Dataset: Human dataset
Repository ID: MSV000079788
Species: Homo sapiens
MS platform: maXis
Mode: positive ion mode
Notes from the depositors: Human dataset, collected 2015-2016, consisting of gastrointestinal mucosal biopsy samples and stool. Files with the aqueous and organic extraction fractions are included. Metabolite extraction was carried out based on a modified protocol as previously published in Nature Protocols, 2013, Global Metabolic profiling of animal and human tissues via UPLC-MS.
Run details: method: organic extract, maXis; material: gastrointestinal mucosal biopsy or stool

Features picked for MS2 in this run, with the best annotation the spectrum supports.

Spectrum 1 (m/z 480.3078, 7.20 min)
97.1008:56[C7H13+] 104.1090:133 107.0822:93 111.1148:120 121.0993:145 123.1164:90[C9H15+] 124.9991:67[C2H6O4P+] 133.0637:80[C9H9O+] 135.1181:64 150.1262:58[C10H16N+] 155.0076:126 164.1485:64 165.0917:553[C10H13O2+] 166.0972:69 173.0208:56[C3H10O6P+] 178.9378:54 184.0756:260[C12H10NO+] 187.1144:75 193.1211:61[C12H17O2+] 198.0531:66 198.1007:59 205.1237:63[C13H17O2+] 205.1655:56 216.0675:83 270.0956:55 303.3289:71 308.2946:272[C20H38NO+] 309.2961:63 311.1955:86[C14H32O5P+] 311.2541:56 339.2888:999[C21H39O3+] 340.2903:265 341.2934:87 426.3640:61 459.2925:53 462.3005:55[C23H45NO6P+ loss of H2O]
-> The ion is C23H47NO7P+. Class: Glycerophospholipids.

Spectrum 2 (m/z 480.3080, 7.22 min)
104.1056:143[C5H14NO+] 109.0990:130 124.9980:77[C2H6O4P+] 135.1174:66[C10H15+] 137.0943:67[C9H13O+] 149.1346:52 155.0111:62 163.1472:61[C12H19+] 165.0923:247 173.0214:79 177.1612:80 184.0760:52[C12H10NO+] 216.0641:90 265.2489:55 308.2935:313[C20H38NO+] 309.2993:64 339.2891:999[C21H39O3+] 340.2928:318 341.2953:46 478.1163:43
-> The ion is C23H47NO7P+. Class: Glycerophospholipids.

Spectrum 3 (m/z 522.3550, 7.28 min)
104.1057:199[C5H14NO+] 124.9996:45[C2H6O4P+] 184.0732:999[C5H15NO4P+] 185.0764:62 522.3553:162[C26H53NO7P+ (precursor)]
-> lysophosphatidylcholine; LPC 18:1; C26H52NO7P; [M+H]+.

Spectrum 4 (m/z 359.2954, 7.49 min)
95.0855:246[C7H11+] 107.0850:338[C8H11+] 109.1008:440[C8H13+] 119.0853:348[C9H11+] 121.0999:654[C9H13+] 123.1183:217 131.0861:194[C10H11+] 133.1019:228[C10H13+] 135.0783:185 135.1167:944[C10H15+] 145.1019:240[C11H13+] 147.1167:156[C11H15+] 149.0972:200[C10H13O+] 149.1315:999[C11H17+] 151.1113:208[C10H15O+] 153.0922:188 159.1167:188[C12H15+] 161.1306:312[C12H17+] 163.1479:396[C12H19+] 167.1066:280[C10H15O2+] 173.1311:168[C13H17+] 177.1276:377[C12H17O+] 177.1646:310[C13H21+] 178.1645:211 181.1211:177[C11H17O2+] 189.1629:324[C14H21+] 195.1392:350[C12H19O2+] 217.1934:171[C16H25+] 221.1527:188[C14H21O2+] 231.2083:254[C17H27+] 235.1701:150[C15H23O2+] 249.1856:166[C16H25O2+] 263.1999:377[C17H27O2+ loss of C7H12] 277.2131:159[C18H29O2+ loss of C6H10] 323.2764:438 359.2953:292[C24H39O2+ (precursor)]
-> The ion is C24H39O2+. Class: Steroids and steroid derivatives.

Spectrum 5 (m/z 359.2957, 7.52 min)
93.0688:126[C7H9+] 95.0849:304[C7H11+] 107.0853:622[C8H11+] 109.1008:442[C8H13+] 119.0854:168[C9H11+] 121.1012:685[C9H13+] 133.1021:295[C10H13+] 135.1169:999[C10H15+] 136.1219:125 145.1005:215[C11H13+] 147.1170:240[C11H15+] 149.0975:154 149.1327:794[C11H17+] 151.1126:212[C10H15O+] 153.0921:116[C9H13O2+] 159.1168:171[C12H15+] 161.1321:297[C12H17+] 163.1483:506[C12H19+] 167.1077:157[C10H15O2+] 173.1326:137[C13H17+] 175.1481:184[C13H19+] 177.1278:204[C12H17O+] 177.1646:436[C13H21+] 181.1245:171 189.1650:246[C14H21+] 191.1471:128 195.1388:283[C12H19O2+] 203.1791:130[C15H23+] 209.1524:150[C13H21O2+] 221.1529:208[C14H21O2+] 231.2102:137[C17H27+] 249.1846:207[C16H25O2+] 263.2009:179[C17H27O2+ loss of C7H12] 323.2742:218[C24H35+ loss of 2 H2O] 341.2878:123 359.2955:653[C24H39O2+ (precursor)]
-> The ion is C24H39O2+. Class: Steroids and steroid derivatives.

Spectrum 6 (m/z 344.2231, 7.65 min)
112.0752:83[C6H10NO+] 135.0439:999[C8H7O2+] 136.0471:151 154.1222:45[C9H16NO+] 222.1858:67[C14H24NO+] 344.2209:263[C21H30NO3+ (precursor)]
-> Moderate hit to Piperolein B, O=C(CCCCCCC=Cc1ccc2c(c1)OCO2)N1CCCCC1; C21H29NO3 as [M+H]+. The formula is firmer than the structure. Belongs to Organoheterocyclic compounds / Benzodioxoles.

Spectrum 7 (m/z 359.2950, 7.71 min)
93.0684:176[C7H9+] 95.0848:291[C7H11+] 107.0848:585[C8H11+] 109.1002:599[C8H13+] 119.0843:220[C9H11+] 121.1010:750[C9H13+] 123.1164:259[C9H15+] 131.0849:136[C10H11+] 133.1006:373[C10H13+] 135.1165:999[C10H15+] 145.0995:180[C11H13+] 147.1165:448[C11H15+] 149.0957:171[C10H13O+] 149.1322:963[C11H17+] 151.1120:175[C10H15O+] 153.0896:144[C9H13O2+] 159.1171:144[C12H15+] 161.1322:364[C12H17+] 163.1111:241[C11H15O+] 163.1478:598[C12H19+] 175.1488:184[C13H19+] 177.1281:248[C12H17O+] 177.1633:343[C13H21+] 181.1219:208[C11H17O2+] 187.1503:139 189.1636:245[C14H21+] 191.1781:143[C14H23+] 195.1389:214[C12H19O2+] 203.1793:153[C15H23+] 209.1526:156[C13H21O2+] 213.1657:140 235.1704:139[C15H23O2+] 249.1845:311[C16H25O2+] 263.2006:154[C17H27O2+ loss of C7H12] 323.2734:220[C24H35+ loss of 2 H2O] 359.2948:495[C24H39O2+ (precursor)]
-> The ion is C24H39O2+. Class: Steroids and steroid derivatives.

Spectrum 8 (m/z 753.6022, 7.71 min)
135.1167:68[C10H15+] 149.1320:117[C11H17+] 163.1481:91[C12H19+] 177.1628:63[C13H21+] 181.1221:51[C11H17O2+] 195.1384:112[C12H19O2+] 209.1532:53[C13H21O2+] 217.1956:40[C16H25+] 223.1686:42[C14H23O2+] 235.1699:41[C15H23O2+] 245.2267:60[C18H29+] 249.1853:76[C16H25O2+] 263.2007:76[C17H27O2+] 323.2733:107[C24H35+] 341.2835:164[C24H37O+] 342.2876:42 359.2944:999[C24H39O2+] 360.2975:244
-> The ion is C48H81O6+. Class: Steroids and steroid derivatives.

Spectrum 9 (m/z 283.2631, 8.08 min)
91.0533:271[C7H7+] 93.0688:336[C7H9+] 95.0847:140[C7H11+] 96.0876:103 97.0640:314[C6H9O+] 97.0999:288[C7H13+] 105.0690:115[C8H9+] 107.0841:641[C8H11+] 108.0902:131 109.1003:248[C8H13+] 110.1031:97 111.0810:154[C7H11O+] 111.1160:240[C8H15+] 121.0994:650[C9H13+] 122.1050:157 123.1145:204 125.0967:280[C8H13O+] 135.1154:999[C10H15+] 136.1203:130 137.1315:143[C10H17+] 139.1117:525[C9H15O+] 149.1318:940[C11H17+] 150.1354:246 153.1277:500[C10H17O+] 163.1485:618 165.1640:104[C12H21+] 167.1430:182[C11H19O+] 177.1630:217 181.1596:134[C12H21O+] 191.1779:261 192.1824:141 195.1744:131[C13H23O+ loss of C5H12O] 205.1941:140[C15H25+ loss of C3H10O2] 209.1883:192[C14H25O+ loss of C4H10O] 247.2411:170[C18H31+ loss of 2 H2O] 265.2514:114[C18H33O+ loss of H2O]
-> The ion is C18H35O2+.

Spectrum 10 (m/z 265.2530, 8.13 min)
91.0529:156[C7H7+] 93.0688:440[C7H9+] 95.0838:999[C7H11+] 96.0870:111 97.0623:185 97.1002:111[C7H13+] 105.0703:264[C8H9+] 107.0845:706[C8H11+] 108.0883:118 109.1002:521[C8H13+] 111.0793:201[C7H11O+] 111.1168:108[C8H15+] 121.1005:769[C9H13+] 122.1031:134 123.1161:166[C9H15+] 125.0937:96 135.1164:851[C10H15+] 136.1184:170 137.1314:165[C10H17+] 139.1117:168[C9H15O+] 149.1316:882[C11H17+] 151.1487:95[C11H19+] 153.1302:193 163.1476:491[C12H19+] 164.1490:102 165.1617:145 167.1423:106[C11H19O+ loss of C7H14] 177.1630:356[C13H21+ loss of C5H12O] 178.1683:117 179.1813:116 181.1585:206[C12H21O+ loss of C6H12] 183.1739:99[C12H23O+ loss of C6H10] 191.1797:158[C14H23+ loss of C4H10O] 247.2405:760[C18H31+ loss of H2O] 248.2439:325 265.2507:588[C18H33O+ (precursor)]
-> Tentative composition C18H33O+.

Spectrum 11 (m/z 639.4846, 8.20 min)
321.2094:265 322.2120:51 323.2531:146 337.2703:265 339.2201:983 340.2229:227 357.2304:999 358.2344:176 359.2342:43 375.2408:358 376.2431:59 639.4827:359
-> No annotation.

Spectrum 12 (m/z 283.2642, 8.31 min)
91.0529:133[C7H7+] 93.0680:237 94.0730:116 95.0859:418[C7H11+] 97.0636:321[C6H9O+] 97.0983:163 105.0689:133[C8H9+] 107.0838:697[C8H11+] 108.0882:86 109.1006:659[C8H13+] 111.0800:424[C7H11O+] 111.1158:186[C8H15+] 119.0866:103[C9H11+] 121.1011:819[C9H13+] 122.1032:126 123.1174:141[C9H15+] 125.0976:415 135.1163:999[C10H15+] 136.1188:115 137.1338:142 139.1113:311[C9H15O+] 149.1320:750[C11H17+] 151.1478:93[C11H19+] 153.1273:252[C10H17O+] 163.1489:416 164.1474:132 165.1618:93[C12H21+] 167.1438:167[C11H19O+] 177.1652:252 178.1697:121 181.1599:116[C12H21O+] 191.1816:108 195.1755:123[C13H23O+ loss of C5H12O] 199.1666:98 205.1973:222 247.2418:221[C18H31+ loss of 2 H2O]
-> The ion is C18H35O2+. Another ion of the same compound would help confirm this.

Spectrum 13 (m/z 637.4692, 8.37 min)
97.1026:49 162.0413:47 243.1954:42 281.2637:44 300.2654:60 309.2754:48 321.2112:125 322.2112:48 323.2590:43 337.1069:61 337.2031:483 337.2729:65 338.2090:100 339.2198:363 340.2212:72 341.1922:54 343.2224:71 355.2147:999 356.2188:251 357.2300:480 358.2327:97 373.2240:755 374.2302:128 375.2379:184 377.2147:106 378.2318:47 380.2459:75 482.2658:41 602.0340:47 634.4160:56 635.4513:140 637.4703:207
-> No confident match or formula.

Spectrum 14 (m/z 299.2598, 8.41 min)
91.0535:109[C7H7+] 95.0852:466[C7H11+] 97.1011:133[C7H13+] 105.0696:194[C8H9+] 107.0851:424[C8H11+] 109.1008:512[C8H13+] 119.0852:238[C9H11+] 121.1006:178[C9H13+] 123.1165:570[C9H15+] 133.1013:482[C10H13+] 135.1171:245[C10H15+] 137.1326:99[C10H17+] 141.1276:999[C9H17O+] 142.1318:117 147.1176:365[C11H15+] 149.1332:122[C11H17+] 151.1122:124[C10H15O+] 151.1492:116[C11H19+] 161.1324:302[C12H17+] 163.1485:113[C12H19+] 165.1630:108[C12H21+] 169.1591:287[C11H21O+] 170.1604:69 175.1478:155 177.1644:92 179.1432:93 179.1825:134 183.1758:100 189.1646:133 219.2106:74[C16H27+ loss of C2H8O3] 235.2417:210[C17H31+ loss of CH2O2 + H2O] 245.2280:247[C18H29+ loss of 3 H2O] 246.2300:83 253.2528:256[C17H33O+ loss of CH2O2] 263.2356:166[C18H31O+ loss of 2 H2O] 281.2479:72[C18H33O2+ loss of H2O]
-> Level 4: C18H34O3 | [M+H]+.

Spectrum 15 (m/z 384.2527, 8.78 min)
103.0531:97[C8H7+] 107.0470:55 121.0273:47 123.0426:121[C7H7O2+] 129.0728:47 131.0495:169[C9H7O+] 135.0430:999[C8H7O2+] 136.0453:44 145.0622:47 149.0582:64[C9H9O2+] 157.0629:55[C11H9O+] 161.0590:148[C10H9O2+] 163.0705:50 164.9193:47 171.0777:63 173.0594:47[C11H9O2+] 175.0755:77[C11H11O2+] 180.1723:47 184.0871:46 185.0606:62[C12H9O2+] 185.1564:57 187.0719:134 187.1155:45 201.0877:60 283.1660:68[C19H23O2+] 285.1708:51 290.0120:48 296.2534:91 303.1845:69 313.2028:57 329.1938:48 337.2113:65 339.2159:51 343.2367:49 361.2197:44 384.2511:345[C24H34NO3+ (precursor)]
-> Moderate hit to guineensine, CC(C)CNC(=O)C=CC=CCCCCCCC=Cc1ccc2c(c1)OCO2; C24H33NO3 as [M+H]+. The formula is firmer than the structure. The spectrum does not place double bonds or branches. Compound class: Benzodioxoles.

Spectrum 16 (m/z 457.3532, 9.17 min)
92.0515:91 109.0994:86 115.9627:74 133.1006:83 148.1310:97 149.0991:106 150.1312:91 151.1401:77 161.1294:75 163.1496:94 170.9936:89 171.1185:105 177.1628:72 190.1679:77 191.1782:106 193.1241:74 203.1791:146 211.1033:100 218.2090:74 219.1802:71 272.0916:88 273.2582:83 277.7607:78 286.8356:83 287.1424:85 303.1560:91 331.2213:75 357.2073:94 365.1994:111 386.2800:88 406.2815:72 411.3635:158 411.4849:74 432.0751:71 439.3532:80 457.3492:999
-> No confident match or formula.

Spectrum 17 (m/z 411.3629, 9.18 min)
95.0848:386[C7H11+] 105.0693:302[C8H9+] 107.0840:386[C8H11+] 109.1003:599[C8H13+] 119.0862:374[C9H11+] 121.1008:484[C9H13+] 123.1173:282[C9H15+] 131.0854:263[C10H11+] 133.1013:612[C10H13+] 135.1163:512[C10H15+] 147.1166:528[C11H15+] 148.1223:285 149.1324:756[C11H17+] 159.1157:376[C12H15+] 161.1324:999[C12H17+] 163.1484:539[C12H19+] 173.1298:208 175.1483:513[C13H19+] 176.1487:334 177.1659:522 187.1485:391[C14H19+] 189.1658:573 191.1801:519[C14H23+] 200.1543:213 201.1637:624[C15H21+] 203.1807:661[C15H23+] 204.1847:198 215.1785:378[C16H23+] 217.1944:547[C16H25+] 229.1956:499[C17H25+] 233.1889:313[C16H25O+] 243.2153:291 245.2266:258[C18H29+] 255.2077:278 257.2268:209[C19H29+] 411.3608:421[C29H47O+ (precursor)]
-> The ion is C29H47O+.

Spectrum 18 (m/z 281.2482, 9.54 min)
91.0543:356[C7H7+] 93.0694:433[C7H9+] 95.0843:476[C7H11+] 97.0650:182[C6H9O+] 97.0994:381[C7H13+] 105.0692:809[C8H9+] 107.0848:611[C8H11+] 109.1000:792[C8H13+] 111.0801:161[C7H11O+] 119.0839:678[C9H11+] 121.1000:601[C9H13+] 123.0812:173[C8H11O+] 123.1158:358[C9H15+] 131.0850:150[C10H11+] 133.0998:999[C10H13+] 135.1171:517[C10H15+] 137.0964:399[C9H13O+] 137.1321:215[C10H17+] 147.1162:700[C11H15+] 149.1318:472[C11H17+] 151.1104:343[C10H15O+] 161.1325:805 163.1475:187[C12H19+] 165.1274:304[C11H17O+] 165.1649:174[C12H21+] 166.1353:134 175.1466:444 176.1514:138 179.1461:188 181.1597:233[C12H21O+] 189.1648:239 193.1596:256[C13H21O+ loss of C5H12O] 207.1750:141[C14H23O+ loss of C4H10O] 219.2105:256[C16H27+ loss of C2H6O2] 245.2271:433[C18H29+ loss of 2 H2O] 246.2271:157
-> The ion is C18H33O2+. Class: Fatty Acyls.
